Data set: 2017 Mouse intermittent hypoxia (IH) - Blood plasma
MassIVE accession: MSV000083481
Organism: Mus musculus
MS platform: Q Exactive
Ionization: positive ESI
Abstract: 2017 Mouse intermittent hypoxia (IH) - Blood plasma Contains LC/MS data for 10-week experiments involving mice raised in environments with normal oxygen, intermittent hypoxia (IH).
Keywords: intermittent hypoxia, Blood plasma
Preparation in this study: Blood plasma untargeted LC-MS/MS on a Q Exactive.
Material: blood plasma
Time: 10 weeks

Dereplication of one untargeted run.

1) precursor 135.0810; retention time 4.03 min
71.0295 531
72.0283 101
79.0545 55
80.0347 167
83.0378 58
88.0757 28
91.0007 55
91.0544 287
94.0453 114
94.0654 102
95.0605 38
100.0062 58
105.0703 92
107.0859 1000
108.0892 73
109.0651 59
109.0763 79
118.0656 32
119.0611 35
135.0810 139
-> Ion C9H11O+, likely [M+H]+ of C9H10O; structure open. Likely class: Benzene and substituted derivatives. Estimated probability 0.96.
Fragment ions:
- 79.0545 C6H7+
- 91.0544 C7H7+
- 105.0703 C8H9+
- 107.0859 C8H11+
- 109.0651 C7H9O+
- 135.0810 C9H11O+ precursor
Possible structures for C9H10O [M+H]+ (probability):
- 2,4-Dimethylbenzaldehyde, Cc1ccc(C=O)c(C)c1 22%
- 3,4-Dimethylbenzaldehyde, Cc1ccc(C=O)cc1C 9%
- 3,5-Dimethylbenzaldehyde, Cc1cc(C)cc(C=O)c1 5%
- 2,3-Dimethylbenzaldehyde, Cc1cccc(C=O)c1C 4%
- not listed 60%

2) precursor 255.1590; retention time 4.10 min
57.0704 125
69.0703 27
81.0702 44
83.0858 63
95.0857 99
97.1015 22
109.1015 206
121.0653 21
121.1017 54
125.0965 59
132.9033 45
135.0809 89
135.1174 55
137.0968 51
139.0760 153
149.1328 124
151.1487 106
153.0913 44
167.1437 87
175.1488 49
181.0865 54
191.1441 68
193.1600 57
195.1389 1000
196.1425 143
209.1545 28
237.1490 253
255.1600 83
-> Composition C14H23O4+; not identified further. Estimated probability 0.99.
Fragment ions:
- 57.0704 C4H9+
- 81.0702 C6H9+
- 83.0858 C6H11+
- 95.0857 C7H11+
- 109.1015 C8H13+
- 121.1017 C9H13+
- 125.0965 C8H13O+
- 135.0809 C9H11O+
- 135.1174 C10H15+
- 137.0968 C9H13O+
- 139.0760 C8H11O2+
- 149.1328 C11H17+
- 151.1487 C11H19+
- 153.0913 C9H13O2+
- 167.1437 C11H19O+
- 175.1488 C13H19+
- 181.0865 C10H13O3+
- 191.1441 C13H19O+
- 193.1600 C13H21O+
- 195.1389 C12H19O2+
- 237.1490 C14H21O3+
- 255.1600 C14H23O4+ precursor

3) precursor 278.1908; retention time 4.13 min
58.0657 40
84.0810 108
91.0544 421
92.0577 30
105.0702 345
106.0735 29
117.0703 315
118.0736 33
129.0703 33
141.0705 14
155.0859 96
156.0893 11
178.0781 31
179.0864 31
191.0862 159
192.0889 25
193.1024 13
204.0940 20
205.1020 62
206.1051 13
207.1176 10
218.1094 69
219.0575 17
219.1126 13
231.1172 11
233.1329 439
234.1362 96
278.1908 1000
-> [M+H]+, C20H23N, CN(C)CCC=C1c2ccccc2CCc2ccccc21, Amitriptyline [level 2]. Class: Dibenzocycloheptenes.
Fragment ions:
- 58.0657 C3H8N+ dimethyliminium
- 84.0810 C5H10N+
- 91.0544 C7H7+ benzyl/tropylium
- 105.0702 C8H9+
- 117.0703 C9H9+
- 129.0703 C10H9+
- 141.0705 C11H9+
- 155.0859 C12H11+
- 179.0864 C14H11+
- 191.0862 C15H11+
- 193.1024 C15H13+
- 205.1020 C16H13+
- 207.1176 C16H15+
- 218.1094 C17H14+•
- 233.1329 C18H17+
- 278.1908 C20H24N+ precursor

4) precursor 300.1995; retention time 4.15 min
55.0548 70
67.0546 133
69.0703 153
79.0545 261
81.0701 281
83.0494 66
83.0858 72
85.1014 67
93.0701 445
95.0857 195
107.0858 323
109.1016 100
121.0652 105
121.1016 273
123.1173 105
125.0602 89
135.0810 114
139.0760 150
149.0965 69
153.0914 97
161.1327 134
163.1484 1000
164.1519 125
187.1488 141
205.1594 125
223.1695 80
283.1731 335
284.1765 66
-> Composition C16H30NO2S+; not identified further. Estimated probability 0.93.
Fragment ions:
- 55.0548 C4H7+
- 67.0546 C5H7+
- 69.0703 C5H9+
- 79.0545 C6H7+
- 81.0701 C6H9+
- 83.0494 C5H7O+
- 83.0858 C6H11+
- 85.1014 C6H13+
- 93.0701 C7H9+
- 95.0857 C7H11+
- 107.0858 C8H11+
- 109.1016 C8H13+
- 121.0652 C8H9O+
- 121.1016 C9H13+
- 123.1173 C9H15+
- 125.0602 C7H9O2+
- 135.0810 C9H11O+
- 139.0760 C8H11O2+
- 149.0965 C10H13O+
- 153.0914 C9H13O2+
- 161.1327 C12H17+
- 163.1484 C12H19+
- 187.1488 C14H19+
- 205.1594 C14H21O+
- 223.1695 C14H23O2+
- 283.1731 C16H27O2S+

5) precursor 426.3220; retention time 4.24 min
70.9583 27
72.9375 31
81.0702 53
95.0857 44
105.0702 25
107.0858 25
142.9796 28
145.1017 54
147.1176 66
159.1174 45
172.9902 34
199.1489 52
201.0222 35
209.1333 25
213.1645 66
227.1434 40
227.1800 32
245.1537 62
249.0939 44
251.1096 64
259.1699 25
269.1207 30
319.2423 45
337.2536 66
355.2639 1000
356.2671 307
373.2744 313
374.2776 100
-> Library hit: cholic acid; C24H40O5; [M+NH4]+; CC(CCC(=O)O)C1CCC2C3C(O)CC4CC(O)CCC4(C)C3CC(O)C12C. (Lipids and lipid-like molecules > Steroids and steroid derivatives).
Fragment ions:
- 81.0702 C6H9+
- 95.0857 C7H11+
- 105.0702 C8H9+
- 107.0858 C8H11+
- 145.1017 C11H13+
- 147.1176 C11H15+
- 159.1174 C12H15+
- 199.1489 C15H19+
- 209.1333 C16H17+
- 213.1645 C16H21+
- 227.1434 C16H19O+
- 227.1800 C17H23+
- 337.2536 C24H33O+
- 355.2639 C24H35O2+
- 373.2744 C24H37O3+

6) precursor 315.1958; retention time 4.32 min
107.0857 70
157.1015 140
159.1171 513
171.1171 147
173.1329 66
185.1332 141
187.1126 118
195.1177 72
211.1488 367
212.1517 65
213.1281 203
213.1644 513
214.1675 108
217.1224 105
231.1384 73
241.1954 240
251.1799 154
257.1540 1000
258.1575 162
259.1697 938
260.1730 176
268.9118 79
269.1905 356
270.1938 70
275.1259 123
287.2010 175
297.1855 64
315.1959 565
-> Composition C20H27O3+; not identified further. Estimated probability 1.00.
Fragment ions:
- 107.0857 C8H11+
- 157.1015 C12H13+
- 159.1171 C12H15+
- 171.1171 C13H15+
- 173.1329 C13H17+
- 185.1332 C14H17+
- 187.1126 C13H15O+
- 195.1177 C15H15+
- 211.1488 C16H19+
- 213.1281 C15H17O+
- 213.1644 C16H21+
- 217.1224 C14H17O2+
- 231.1384 C15H19O2+
- 241.1954 C18H25+
- 251.1799 C19H23+
- 257.1540 C17H21O2+
- 259.1697 C17H23O2+
- 269.1905 C19H25O+
- 287.2010 C19H27O2+
- 297.1855 C20H25O2+
- 315.1959 C20H27O3+ precursor

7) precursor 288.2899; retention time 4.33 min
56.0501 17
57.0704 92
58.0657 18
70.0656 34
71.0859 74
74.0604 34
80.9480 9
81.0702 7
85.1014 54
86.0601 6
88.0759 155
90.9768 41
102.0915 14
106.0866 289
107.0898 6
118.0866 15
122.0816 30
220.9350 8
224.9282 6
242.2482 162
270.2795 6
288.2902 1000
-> Composition C17H38NO2+; not identified further. Estimated probability 1.00.
Fragment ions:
- 57.0704 C4H9+
- 71.0859 C5H11+
- 85.1014 C6H13+
- 242.2482 C15H32NO+
- 288.2902 C17H38NO2+ precursor

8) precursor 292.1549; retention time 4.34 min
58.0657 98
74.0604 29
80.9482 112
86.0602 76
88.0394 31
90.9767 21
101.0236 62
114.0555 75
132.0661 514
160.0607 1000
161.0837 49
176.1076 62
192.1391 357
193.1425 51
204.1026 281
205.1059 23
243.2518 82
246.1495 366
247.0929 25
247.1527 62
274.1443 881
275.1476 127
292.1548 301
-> Ion C16H22NO4+, likely [M+H]+ of C16H21NO4; structure open. Estimated probability 0.82.
Fragment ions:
- 58.0657 C3H8N+
- 86.0602 C4H8NO+
- 101.0236 C4H5O3+
- 114.0555 C5H8NO2+
- 132.0661 C5H10NO3+
- 160.0607 C6H10NO4+
- 176.1076 C11H14NO+
- 192.1391 C12H18NO+
- 204.1026 C12H14NO2+
- 246.1495 C15H20NO2+
- 274.1443 C16H20NO3+
- 292.1548 C16H22NO4+ precursor

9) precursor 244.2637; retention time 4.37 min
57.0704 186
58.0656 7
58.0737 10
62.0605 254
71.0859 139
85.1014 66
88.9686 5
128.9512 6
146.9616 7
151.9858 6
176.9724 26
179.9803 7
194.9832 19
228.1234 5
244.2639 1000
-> Ion C15H34NO+, likely [M+H]+ of C15H33NO; structure open. Estimated probability 0.98.
Fragment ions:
- 57.0704 C4H9+
- 62.0605 C2H8NO+
- 71.0859 C5H11+
- 85.1014 C6H13+
- 244.2639 C15H34NO+ precursor
Possible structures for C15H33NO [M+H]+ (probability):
- 2-(tridecan-2-ylamino)ethanol, CCCCCCCCCCCC(C)NCCO 16%
- not listed 84%

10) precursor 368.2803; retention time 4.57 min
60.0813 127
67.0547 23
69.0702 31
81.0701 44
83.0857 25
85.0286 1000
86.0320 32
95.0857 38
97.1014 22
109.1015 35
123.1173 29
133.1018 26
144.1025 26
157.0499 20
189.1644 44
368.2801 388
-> Fragments are those of a acylcarnitine. Mass fits CAR 14:2, C21H37NO4, as [M+H]+.
Fragment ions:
- 60.0813 C3H10N+
- 81.0701 C6H9+
- 85.0286 C4H5O2+
- 189.1644 C14H21+
- 368.2801 C21H38NO4+ precursor

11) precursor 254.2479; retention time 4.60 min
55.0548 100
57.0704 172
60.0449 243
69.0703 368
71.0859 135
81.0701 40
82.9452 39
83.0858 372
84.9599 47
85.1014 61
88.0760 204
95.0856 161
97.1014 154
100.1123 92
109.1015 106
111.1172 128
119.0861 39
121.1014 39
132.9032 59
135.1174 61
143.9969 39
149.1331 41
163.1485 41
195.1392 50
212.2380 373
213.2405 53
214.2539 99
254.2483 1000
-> Composition C16H32NO+; not identified further. Estimated probability 1.00.
Fragment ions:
- 55.0548 C4H7+
- 57.0704 C4H9+
- 60.0449 C2H6NO+
- 69.0703 C5H9+
- 71.0859 C5H11+
- 81.0701 C6H9+
- 83.0858 C6H11+
- 85.1014 C6H13+
- 88.0760 C4H10NO+
- 95.0856 C7H11+
- 97.1014 C7H13+
- 100.1123 C6H14N+
- 109.1015 C8H13+
- 111.1172 C8H15+
- 119.0861 C9H11+
- 121.1014 C9H13+
- 135.1174 C10H15+
- 212.2380 C14H30N+
- 254.2483 C16H32NO+ precursor
Possible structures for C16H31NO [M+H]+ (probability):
- N-[(E)-tetradec-2-enyl]acetamide, CCCCCCCCCCCC=CCNC(C)=O 22%
- not listed 78%

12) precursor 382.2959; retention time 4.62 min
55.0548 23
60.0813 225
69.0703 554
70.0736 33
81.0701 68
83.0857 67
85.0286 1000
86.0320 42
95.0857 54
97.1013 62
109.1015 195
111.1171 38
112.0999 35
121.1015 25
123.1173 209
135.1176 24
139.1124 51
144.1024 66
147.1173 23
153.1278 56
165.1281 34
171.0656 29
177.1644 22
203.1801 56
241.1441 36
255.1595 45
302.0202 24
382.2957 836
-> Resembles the [M+H]+ spectrum of CAR 18:2 (m/z 424.3421); the precursor differs by -C3H6. That gives C22H39NO4 ([M+H]+). Probably C3H6 fewer (shorter chain); the site is not known. The formula is firmer than the structure.
Fragment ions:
- 55.0548 C4H7+
- 60.0813 C3H10N+
- 69.0703 C5H9+
- 81.0701 C6H9+
- 83.0857 C6H11+
- 85.0286 C4H5O2+
- 95.0857 C7H11+
- 97.1013 C7H13+
- 109.1015 C8H13+
- 111.1171 C8H15+
- 121.1015 C9H13+
- 123.1173 C9H15+
- 144.1024 C7H14NO2+
- 147.1173 C11H15+
- 203.1801 C15H23+
- 382.2957 C22H40NO4+ precursor
